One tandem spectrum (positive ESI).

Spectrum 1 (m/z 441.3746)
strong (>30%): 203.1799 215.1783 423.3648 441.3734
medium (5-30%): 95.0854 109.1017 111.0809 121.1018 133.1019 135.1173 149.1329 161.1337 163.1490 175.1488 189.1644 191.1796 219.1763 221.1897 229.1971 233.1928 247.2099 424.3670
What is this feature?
The ion is C30H49O2+. Likely class: Prenol lipids. Retention time: 388 s.
Peak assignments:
  m/z 95.0854 C7H11+
  m/z 109.1017 C8H13+
  m/z 111.0809 C7H11O+
  m/z 121.1018 C9H13+
  m/z 133.1019 C10H13+
  m/z 135.1173 C10H15+
  m/z 149.1329 C11H17+
  m/z 161.1337 C12H17+
  m/z 163.1490 C12H19+
  m/z 175.1488 C13H19+
  m/z 189.1644 C14H21+
  m/z 191.1796 C14H23+
  m/z 203.1799 C15H23+
  m/z 215.1783 C16H23+
  m/z 219.1763 C15H23O+
  m/z 221.1897 C15H25O+
  m/z 229.1971 C17H25+
  m/z 423.3648 C30H47O+ (H2O lost)
  m/z 441.3734 C30H49O2+ (precursor)

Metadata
Species: Homo sapiens
Mass spectrometer: impact
Study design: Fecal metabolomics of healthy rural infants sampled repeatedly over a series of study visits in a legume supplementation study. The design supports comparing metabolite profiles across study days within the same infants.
This injection: clinical group: healthy; time: day 24; extract: ethanol-water (9:1); material: feces; method: C18 reverse phase, ESI positive, Maxis Impact HD
Project: Malawi Legume Study
Accession: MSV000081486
